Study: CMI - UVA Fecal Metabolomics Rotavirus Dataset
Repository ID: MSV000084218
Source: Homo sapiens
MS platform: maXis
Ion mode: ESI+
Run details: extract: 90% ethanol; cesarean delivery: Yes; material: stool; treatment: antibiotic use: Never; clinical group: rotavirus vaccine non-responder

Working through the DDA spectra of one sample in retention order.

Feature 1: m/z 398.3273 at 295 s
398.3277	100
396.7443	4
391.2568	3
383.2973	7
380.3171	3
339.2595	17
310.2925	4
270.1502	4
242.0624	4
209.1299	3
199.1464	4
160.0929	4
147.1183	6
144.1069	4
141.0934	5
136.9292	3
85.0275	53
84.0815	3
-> Composition C23H44NO4+; not identified further. Likely class: Fatty Acyls.
Annotated peaks: 84.0815 C5H10N+; 85.0275 C4H5O2+; 380.3171 C23H42NO3+ (H2O lost); 398.3277 C23H44NO4+ (precursor)

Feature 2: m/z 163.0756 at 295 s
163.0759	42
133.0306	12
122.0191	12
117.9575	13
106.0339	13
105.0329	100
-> Likely formula C10H10O2 ([M+H]+, ion C10H11O2+).
Candidates for C10H10O2 [M+H]+, with the chance of each: Allyl benzoate, C=CCOC(=O)c1ccccc1 0.33; Benzoylacetone, CC(=O)CC(=O)c1ccccc1 0.10; [6-(2-methoxyethenyl)cyclohexa-2,4-dien-1-ylidene]methanone, COC=CC1C=CC=CC1=C=O 0.05; something else 0.52
Annotated peaks: 105.0329 C7H5O+ (C3H6O lost); 163.0759 C10H11O2+ (precursor)

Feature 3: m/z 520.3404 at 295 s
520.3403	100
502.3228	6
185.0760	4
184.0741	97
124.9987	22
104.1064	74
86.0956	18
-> Lipid: LPC 18:2 (C26H50NO7P, [M+H]+). Double-bond position and branching are not determined.
Annotated peaks: 86.0956 C5H12N+; 104.1064 C5H14NO+; 184.0741 C5H15NO4P+; 520.3403 C26H51NO7P+ (precursor)

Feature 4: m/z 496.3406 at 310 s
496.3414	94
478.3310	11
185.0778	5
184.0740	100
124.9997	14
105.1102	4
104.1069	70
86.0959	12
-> LPC 16:0, C24H50NO7P, [M+H]+; lysophosphatidylcholine by its class-specific fragments.
Annotated peaks: 86.0959 C5H12N+; 104.1069 C5H14NO+; 124.9997 C2H6O4P+; 184.0740 C5H15NO4P+; 478.3310 C24H49NO6P+ (H2O lost); 496.3414 C24H51NO7P+ (precursor)

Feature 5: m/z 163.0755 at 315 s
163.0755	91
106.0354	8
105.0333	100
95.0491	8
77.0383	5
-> Composition C10H11O2+; not identified further. May be an in-source fragment.
Annotated peaks: 77.0383 C6H5+ (C4H6O2 lost); 95.0491 C6H7O+ (C4H4O lost); 105.0333 C7H5O+ (C3H6O lost); 163.0755 C10H11O2+ (precursor)

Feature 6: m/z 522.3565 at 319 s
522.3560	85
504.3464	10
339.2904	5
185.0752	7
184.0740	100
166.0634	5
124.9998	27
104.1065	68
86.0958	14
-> lysophosphatidylcholine; LPC 18:1; C26H52NO7P; [M+H]+.
Annotated peaks: 86.0958 C5H12N+; 104.1065 C5H14NO+; 124.9998 C2H6O4P+; 166.0634 C5H13NO3P+; 184.0740 C5H15NO4P+; 339.2904 C21H39O3+ (C5H14NO4P lost); 504.3464 C26H51NO6P+ (H2O lost); 522.3560 C26H53NO7P+ (precursor)

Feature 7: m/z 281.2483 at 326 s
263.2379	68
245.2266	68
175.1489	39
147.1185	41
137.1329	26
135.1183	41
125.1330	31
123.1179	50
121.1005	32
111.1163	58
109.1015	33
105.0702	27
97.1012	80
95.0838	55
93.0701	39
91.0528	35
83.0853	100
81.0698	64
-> Composition C18H33O2+; not identified further.
Annotated peaks: 81.0698 C6H9+; 83.0853 C6H11+ (C12H22O2 lost); 93.0701 C7H9+ (C11H24O2 lost); 97.1012 C7H13+ (C11H20O2 lost); 105.0702 C8H9+ (C10H24O2 lost); 109.1015 C8H13+ (C10H20O2 lost); 111.1163 C8H15+ (C10H18O2 lost); 121.1005 C9H13+ (C9H20O2 lost); 123.1179 C9H15+ (C9H18O2 lost); 125.1330 C9H17+ (C9H16O2 lost); 137.1329 C10H17+ (C8H16O2 lost); 245.2266 C18H29+ (2 H2O lost); 263.2379 C18H31O+ (H2O lost)

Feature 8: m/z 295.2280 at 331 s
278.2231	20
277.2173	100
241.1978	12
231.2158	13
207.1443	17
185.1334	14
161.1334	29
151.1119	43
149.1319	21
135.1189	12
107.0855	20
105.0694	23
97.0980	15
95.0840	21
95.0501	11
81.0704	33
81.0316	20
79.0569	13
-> Composition C18H31O3+; not identified further.
Annotated peaks: 81.0704 C6H9+; 95.0501 C6H7O+; 105.0694 C8H9+ (C10H22O3 lost); 107.0855 C8H11+ (C10H20O3 lost); 149.1319 C11H17+ (C7H14O3 lost); 151.1119 C10H15O+ (C8H16O2 lost); 161.1334 C12H17+ (C6H14O3 lost); 277.2173 C18H29O2+ (H2O lost)

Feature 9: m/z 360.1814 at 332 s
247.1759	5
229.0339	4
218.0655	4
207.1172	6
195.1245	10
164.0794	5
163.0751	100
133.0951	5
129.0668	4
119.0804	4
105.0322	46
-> Composition C20H26NO5+; not identified further.
Annotated peaks: 163.0751 C10H11O2+ (C10H15NO3 lost); 207.1172 C16H15+ (C4H11NO5 lost)

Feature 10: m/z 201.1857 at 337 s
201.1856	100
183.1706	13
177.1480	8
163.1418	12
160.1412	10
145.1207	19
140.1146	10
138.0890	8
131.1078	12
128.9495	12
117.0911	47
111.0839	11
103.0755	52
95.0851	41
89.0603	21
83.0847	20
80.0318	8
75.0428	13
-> Composition C12H25O2+; not identified further.
Annotated peaks: 83.0847 C6H11+ (C6H14O2 lost); 95.0851 C7H11+ (C5H14O2 lost); 103.0755 C5H11O2+ (C7H14 lost); 117.0911 C6H13O2+ (C6H12 lost); 201.1856 C12H25O2+ (precursor)

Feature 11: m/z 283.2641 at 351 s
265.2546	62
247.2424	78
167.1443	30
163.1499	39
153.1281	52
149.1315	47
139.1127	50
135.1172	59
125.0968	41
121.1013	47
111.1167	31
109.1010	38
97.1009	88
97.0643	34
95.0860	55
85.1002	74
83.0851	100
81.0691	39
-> Composition C18H35O2+; not identified further.
Annotated peaks: 81.0691 C6H9+; 83.0851 C6H11+; 95.0860 C7H11+ (C11H24O2 lost); 97.0643 C6H9O+ (C12H26O lost); 97.1009 C7H13+ (C11H22O2 lost); 109.1010 C8H13+ (C10H22O2 lost); 111.1167 C8H15+ (C10H20O2 lost); 121.1013 C9H13+ (C9H22O2 lost); 125.0968 C8H13O+ (C10H22O lost); 135.1172 C10H15+ (C8H20O2 lost); 139.1127 C9H15O+ (C9H20O lost); 153.1281 C10H17O+ (C8H18O lost); 247.2424 C18H31+ (2 H2O lost)

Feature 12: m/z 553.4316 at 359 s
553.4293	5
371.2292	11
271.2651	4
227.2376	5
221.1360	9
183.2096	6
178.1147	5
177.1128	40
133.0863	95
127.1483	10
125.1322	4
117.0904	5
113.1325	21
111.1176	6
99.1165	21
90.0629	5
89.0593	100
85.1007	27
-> Likely formula C29H60O9 ([M+H]+, ion C29H61O9+).
Candidates for C29H60O9 [M+H]+, with the chance of each: CCCCCCCCCCCCCOCCOCCOCCOCCOCCOCCOCCOCCO 0.36; CC(C)CCCCCCCCCCOCCOCCOCCOCCOCCOCCOCCOCCO 0.05; something else 0.59
Annotated peaks: 85.1007 C6H13+; 89.0593 C4H9O2+; 99.1165 C7H15+; 111.1176 C8H15+; 113.1325 C8H17+; 117.0904 C6H13O2+; 125.1322 C9H17+; 127.1483 C9H19+; 133.0863 C6H13O3+; 177.1128 C8H17O4+; 227.2376 C15H31O+; 553.4293 C29H61O9+ (precursor)

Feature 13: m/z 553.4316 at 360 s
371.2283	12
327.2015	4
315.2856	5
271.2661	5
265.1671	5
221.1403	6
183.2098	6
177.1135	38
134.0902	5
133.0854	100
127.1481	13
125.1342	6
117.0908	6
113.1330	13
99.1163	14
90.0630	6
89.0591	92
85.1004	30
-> Likely formula C29H60O9 ([M+H]+, ion C29H61O9+). Likely class: Organooxygen compounds.
Candidates for C29H60O9 [M+H]+, with the chance of each: CCCCCCCCCCCCCOCCOCCOCCOCCOCCOCCOCCOCCO 0.36; CC(C)CCCCCCCCCCOCCOCCOCCOCCOCCOCCOCCOCCO 0.05; something else 0.59
Annotated peaks: 85.1004 C6H13+; 89.0591 C4H9O2+; 99.1163 C7H15+; 113.1330 C8H17+; 117.0908 C6H13O2+; 127.1481 C9H19+; 133.0854 C6H13O3+; 327.2015 C14H31O8+; 371.2283 C16H35O9+ (C13H26 lost)

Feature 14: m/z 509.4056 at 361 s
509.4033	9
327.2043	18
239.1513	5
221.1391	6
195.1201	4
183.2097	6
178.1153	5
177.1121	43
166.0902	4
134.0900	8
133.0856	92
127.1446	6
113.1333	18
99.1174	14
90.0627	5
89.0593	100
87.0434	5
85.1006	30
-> Likely formula C27H56O8 ([M+H]+, ion C27H57O8+). Likely class: Organooxygen compounds.
Candidates for C27H56O8 [M+H]+, with the chance of each: CCCCCCCCCCCCCOCCOCCOCCOCCOCCOCCOCCO 0.13; CC(C)CCCCCCCCCCOCCOCCOCCOCCOCCOCCOCCO 0.09; something else 0.78
Annotated peaks: 85.1006 C6H13+; 87.0434 C4H7O2+; 99.1174 C7H15+; 113.1333 C8H17+; 509.4033 C27H57O8+ (precursor)

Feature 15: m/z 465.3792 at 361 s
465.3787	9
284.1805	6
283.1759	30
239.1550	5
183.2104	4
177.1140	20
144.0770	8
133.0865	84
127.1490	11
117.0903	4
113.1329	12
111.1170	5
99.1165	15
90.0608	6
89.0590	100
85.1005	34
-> Likely formula C25H52O7 ([M+H]+, ion C25H53O7+).
Candidates for C25H52O7 [M+H]+, with the chance of each: CCCCCCCCCCCCCOCCOCCOCCOCCOCCOCCO 0.30; CC(C)CCCCCCCCCCOCCOCCOCCOCCOCCOCCO 0.05; something else 0.65
Annotated peaks: 85.1005 C6H13+; 99.1165 C7H15+; 111.1170 C8H15+; 113.1329 C8H17+; 117.0903 C6H13O2+; 127.1490 C9H19+; 183.2104 C13H27+; 283.1759 C12H27O7+ (C13H26 lost); 465.3787 C25H53O7+ (precursor)

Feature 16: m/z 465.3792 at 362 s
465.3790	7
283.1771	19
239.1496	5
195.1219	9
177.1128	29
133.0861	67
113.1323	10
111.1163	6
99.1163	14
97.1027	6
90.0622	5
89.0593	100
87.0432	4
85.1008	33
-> Likely formula C25H52O7 ([M+H]+, ion C25H53O7+). Likely class: Organooxygen compounds.
Candidates for C25H52O7 [M+H]+, with the chance of each: CCCCCCCCCCCCCOCCOCCOCCOCCOCCOCCO 0.30; CC(C)CCCCCCCCCCOCCOCCOCCOCCOCCOCCO 0.05; something else 0.65
Annotated peaks: 85.1008 C6H13+; 87.0432 C4H7O2+; 99.1163 C7H15+; 111.1163 C8H15+; 113.1323 C8H17+; 195.1219 C8H19O5+; 239.1496 C10H23O6+; 465.3790 C25H53O7+ (precursor)

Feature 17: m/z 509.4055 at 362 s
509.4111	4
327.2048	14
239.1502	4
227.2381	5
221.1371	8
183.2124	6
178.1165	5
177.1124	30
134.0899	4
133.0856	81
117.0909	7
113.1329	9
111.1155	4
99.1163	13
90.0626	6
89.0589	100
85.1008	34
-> Likely formula C27H56O8 ([M+H]+, ion C27H57O8+).
Candidates for C27H56O8 [M+H]+, with the chance of each: CCCCCCCCCCCCCOCCOCCOCCOCCOCCOCCOCCO 0.13; CC(C)CCCCCCCCCCOCCOCCOCCOCCOCCOCCOCCO 0.09; something else 0.78
Annotated peaks: 85.1008 C6H13+; 99.1163 C7H15+; 113.1329 C8H17+; 117.0909 C6H13O2+; 227.2381 C15H31O+; 509.4111 C27H57O8+ (precursor)

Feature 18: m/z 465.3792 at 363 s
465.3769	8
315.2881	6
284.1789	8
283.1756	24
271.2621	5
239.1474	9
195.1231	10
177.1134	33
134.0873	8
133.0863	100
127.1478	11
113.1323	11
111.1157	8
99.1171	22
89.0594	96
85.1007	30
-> Likely formula C25H52O7 ([M+H]+, ion C25H53O7+).
Candidates for C25H52O7 [M+H]+, with the chance of each: CCCCCCCCCCCCCOCCOCCOCCOCCOCCOCCO 0.30; CC(C)CCCCCCCCCCOCCOCCOCCOCCOCCOCCO 0.05; something else 0.65
Annotated peaks: 85.1007 C6H13+; 99.1171 C7H15+; 113.1323 C8H17+; 127.1478 C9H19+; 195.1231 C8H19O5+; 283.1756 C12H27O7+ (C13H26 lost); 465.3769 C25H53O7+ (precursor)

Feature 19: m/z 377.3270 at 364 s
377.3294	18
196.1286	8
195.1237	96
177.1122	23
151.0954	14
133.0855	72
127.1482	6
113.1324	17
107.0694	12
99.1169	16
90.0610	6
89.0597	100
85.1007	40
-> Likely formula C21H44O5 ([M+H]+, ion C21H45O5+). Likely class: Organooxygen compounds.
Candidates for C21H44O5 [M+H]+, with the chance of each: 2-[2-[2-(2-tridecoxyethoxy)ethoxy]ethoxy]ethanol, CCCCCCCCCCCCCOCCOCCOCCOCCO 0.43; 2-[2-[2-[2-(11-methyldodecoxy)ethoxy]ethoxy]ethoxy]ethanol, CC(C)CCCCCCCCCCOCCOCCOCCOCCO 0.05; something else 0.52
Annotated peaks: 85.1007 C6H13+; 99.1169 C7H15+; 107.0694 C4H11O3+; 113.1324 C8H17+; 127.1482 C9H19+; 195.1237 C8H19O5+ (C13H26 lost); 377.3294 C21H45O5+ (precursor)

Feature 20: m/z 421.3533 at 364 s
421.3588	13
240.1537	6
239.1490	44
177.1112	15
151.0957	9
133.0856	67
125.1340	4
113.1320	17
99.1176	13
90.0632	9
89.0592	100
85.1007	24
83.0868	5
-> Likely formula C23H48O6 ([M+H]+, ion C23H49O6+).
Candidates for C23H48O6 [M+H]+, with the chance of each: 2-[2-[2-[2-(2-tridecoxyethoxy)ethoxy]ethoxy]ethoxy]ethanol, CCCCCCCCCCCCCOCCOCCOCCOCCOCCO 0.46; CC(C)CC(C)CC(C)CC(C)COCCOCCOCCOCCOCCO 0.04; CC(C)CC(C)CCCC(C)CCOCCOCCOCCOCCOCCO 0.03; something else 0.47
Annotated peaks: 85.1007 C6H13+; 99.1176 C7H15+; 113.1320 C8H17+; 151.0957 C6H15O4+; 239.1490 C10H23O6+ (C13H26 lost)

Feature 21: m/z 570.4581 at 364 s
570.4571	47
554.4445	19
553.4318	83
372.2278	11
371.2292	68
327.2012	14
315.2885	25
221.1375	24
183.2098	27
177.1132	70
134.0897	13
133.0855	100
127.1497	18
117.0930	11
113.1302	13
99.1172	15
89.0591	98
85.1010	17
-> Likely formula C29H60O9 ([M+NH4]+, ion C29H64NO9+). Likely class: Organooxygen compounds.
Candidates for C29H60O9 [M+NH4]+, with the chance of each: CCCCCCCCCCCCCOCCOCCOCCOCCOCCOCCOCCOCCO 0.33; CC(C)CCCCCCCCCCOCCOCCOCCOCCOCCOCCOCCOCCO 0.07; something else 0.60
Annotated peaks: 85.1010 C6H13+; 89.0591 C4H9O2+; 99.1172 C7H15+; 133.0855 C6H13O3+; 177.1132 C8H17O4+; 327.2012 C14H31O8+; 371.2292 C16H35O9+ (C13H29N lost); 553.4318 C29H61O9+ (NH3 lost); 570.4571 C29H64NO9+ (precursor)

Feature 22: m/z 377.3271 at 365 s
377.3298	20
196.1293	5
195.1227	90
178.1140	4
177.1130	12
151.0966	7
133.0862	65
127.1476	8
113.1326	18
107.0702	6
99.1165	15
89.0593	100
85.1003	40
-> Likely formula C21H44O5 ([M+H]+, ion C21H45O5+).
Candidates for C21H44O5 [M+H]+, with the chance of each: 2-[2-[2-(2-tridecoxyethoxy)ethoxy]ethoxy]ethanol, CCCCCCCCCCCCCOCCOCCOCCOCCO 0.43; 2-[2-[2-[2-(11-methyldodecoxy)ethoxy]ethoxy]ethoxy]ethanol, CC(C)CCCCCCCCCCOCCOCCOCCOCCO 0.05; something else 0.52
Annotated peaks: 85.1003 C6H13+; 99.1165 C7H15+; 107.0702 C4H11O3+; 113.1326 C8H17+; 127.1476 C9H19+; 151.0966 C6H15O4+; 195.1227 C8H19O5+ (C13H26 lost); 377.3298 C21H45O5+ (precursor)

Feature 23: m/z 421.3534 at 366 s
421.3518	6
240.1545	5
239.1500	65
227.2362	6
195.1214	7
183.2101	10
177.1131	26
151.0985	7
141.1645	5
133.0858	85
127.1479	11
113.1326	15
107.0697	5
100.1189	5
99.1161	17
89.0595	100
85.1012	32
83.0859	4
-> Likely formula C23H48O6 ([M+H]+, ion C23H49O6+). Likely class: Organooxygen compounds.
Candidates for C23H48O6 [M+H]+, with the chance of each: 2-[2-[2-[2-(2-tridecoxyethoxy)ethoxy]ethoxy]ethoxy]ethanol, CCCCCCCCCCCCCOCCOCCOCCOCCOCCO 0.46; CC(C)CC(C)CC(C)CC(C)COCCOCCOCCOCCOCCO 0.04; CC(C)CC(C)CCCC(C)CCOCCOCCOCCOCCOCCO 0.03; something else 0.47
Annotated peaks: 83.0859 C6H11+; 85.1012 C6H13+; 99.1161 C7H15+; 107.0697 C4H11O3+; 113.1326 C8H17+; 127.1479 C9H19+; 141.1645 C10H21+; 183.2101 C13H27+; 227.2362 C15H31O+ (C8H18O5 lost); 239.1500 C10H23O6+ (C13H26 lost); 421.3518 C23H49O6+ (precursor)

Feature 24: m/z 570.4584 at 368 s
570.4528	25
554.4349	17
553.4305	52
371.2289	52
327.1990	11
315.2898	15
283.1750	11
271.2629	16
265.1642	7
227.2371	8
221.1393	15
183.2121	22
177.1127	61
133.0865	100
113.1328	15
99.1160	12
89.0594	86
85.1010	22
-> Likely formula C29H60O9 ([M+NH4]+, ion C29H64NO9+).
Candidates for C29H60O9 [M+NH4]+, with the chance of each: CCCCCCCCCCCCCOCCOCCOCCOCCOCCOCCOCCOCCO 0.33; CC(C)CCCCCCCCCCOCCOCCOCCOCCOCCOCCOCCOCCO 0.07; something else 0.60
Annotated peaks: 85.1010 C6H13+; 89.0594 C4H9O2+; 99.1160 C7H15+; 113.1328 C8H17+; 133.0865 C6H13O3+; 177.1127 C8H17O4+; 221.1393 C10H21O5+; 227.2371 C15H31O+; 265.1642 C12H25O6+; 271.2629 C17H35O2+; 283.1750 C12H27O7+; 371.2289 C16H35O9+ (C13H29N lost); 553.4305 C29H61O9+ (NH3 lost); 570.4528 C29H64NO9+ (precursor)

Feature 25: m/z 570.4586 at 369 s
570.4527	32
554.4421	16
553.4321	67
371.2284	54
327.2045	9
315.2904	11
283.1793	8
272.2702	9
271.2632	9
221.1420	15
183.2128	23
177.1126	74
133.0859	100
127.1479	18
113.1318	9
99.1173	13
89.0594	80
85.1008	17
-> Likely formula C29H60O9 ([M+NH4]+, ion C29H64NO9+). Likely class: Organooxygen compounds.
Candidates for C29H60O9 [M+NH4]+, with the chance of each: CCCCCCCCCCCCCOCCOCCOCCOCCOCCOCCOCCOCCO 0.33; CC(C)CCCCCCCCCCOCCOCCOCCOCCOCCOCCOCCOCCO 0.07; something else 0.60
Annotated peaks: 85.1008 C6H13+; 89.0594 C4H9O2+; 99.1173 C7H15+; 113.1318 C8H17+; 127.1479 C9H19+; 133.0859 C6H13O3+; 177.1126 C8H17O4+; 221.1420 C13H19NO2+•; 271.2632 C17H35O2+; 371.2284 C16H35O9+ (C13H29N lost); 553.4321 C29H61O9+ (NH3 lost); 570.4527 C29H64NO9+ (precursor)

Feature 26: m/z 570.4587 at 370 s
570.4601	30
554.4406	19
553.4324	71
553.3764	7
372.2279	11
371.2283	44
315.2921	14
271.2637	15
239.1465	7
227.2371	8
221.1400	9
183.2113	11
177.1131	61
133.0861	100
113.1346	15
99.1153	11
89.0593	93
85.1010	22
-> Likely formula C29H60O9 ([M+NH4]+, ion C29H64NO9+). Likely class: Organooxygen compounds.
Candidates for C29H60O9 [M+NH4]+, with the chance of each: CCCCCCCCCCCCCOCCOCCOCCOCCOCCOCCOCCOCCO 0.33; CC(C)CCCCCCCCCCOCCOCCOCCOCCOCCOCCOCCOCCO 0.07; something else 0.60
Annotated peaks: 85.1010 C6H13+; 89.0593 C4H9O2+; 133.0861 C6H13O3+; 177.1131 C8H17O4+; 183.2113 C13H27+; 227.2371 C15H31O+; 271.2637 C17H35O2+; 371.2283 C16H35O9+ (C13H29N lost); 553.4324 C29H61O9+ (NH3 lost); 570.4601 C29H64NO9+ (precursor)

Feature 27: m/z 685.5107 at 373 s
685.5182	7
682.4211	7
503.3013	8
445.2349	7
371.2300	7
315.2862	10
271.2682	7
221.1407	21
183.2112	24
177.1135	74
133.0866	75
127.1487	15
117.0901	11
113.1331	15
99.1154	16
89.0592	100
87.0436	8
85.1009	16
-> Composition C35H73O12+; not identified further. Another ion of the same compound would help confirm this.
Annotated peaks: 85.1009 C6H13+; 87.0436 C4H7O2+; 89.0592 C4H9O2+; 113.1331 C8H17+; 127.1487 C9H19+; 133.0866 C6H13O3+; 183.2112 C13H27+; 685.5182 C35H73O12+ (precursor)

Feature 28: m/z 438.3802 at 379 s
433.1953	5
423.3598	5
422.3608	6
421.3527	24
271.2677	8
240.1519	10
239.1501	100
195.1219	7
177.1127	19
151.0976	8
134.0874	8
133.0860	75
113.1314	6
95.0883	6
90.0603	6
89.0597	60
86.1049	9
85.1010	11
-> Likely formula C23H48O6 ([M+NH4]+, ion C23H52NO6+). Likely class: Organooxygen compounds.
Candidates for C23H48O6 [M+NH4]+, with the chance of each: 2-[2-[2-[2-(2-tridecoxyethoxy)ethoxy]ethoxy]ethoxy]ethanol, CCCCCCCCCCCCCOCCOCCOCCOCCOCCO 0.30; something else 0.70
Annotated peaks: 85.1010 C6H13+; 151.0976 C6H15O4+; 195.1219 C8H19O5+; 239.1501 C10H23O6+ (C13H29N lost); 421.3527 C23H49O6+ (NH3 lost)

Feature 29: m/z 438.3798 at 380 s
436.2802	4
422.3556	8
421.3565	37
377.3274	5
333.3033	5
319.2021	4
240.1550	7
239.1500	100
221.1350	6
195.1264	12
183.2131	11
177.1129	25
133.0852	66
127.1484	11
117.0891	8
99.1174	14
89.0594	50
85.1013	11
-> Likely formula C23H48O6 ([M+NH4]+, ion C23H52NO6+).
Candidates for C23H48O6 [M+NH4]+, with the chance of each: 2-[2-[2-[2-(2-tridecoxyethoxy)ethoxy]ethoxy]ethoxy]ethanol, CCCCCCCCCCCCCOCCOCCOCCOCCOCCO 0.30; something else 0.70
Annotated peaks: 85.1013 C6H13+; 99.1174 C7H15+; 127.1484 C9H19+; 239.1500 C10H23O6+ (C13H29N lost); 377.3274 C21H45O5+ (C2H7NO lost)
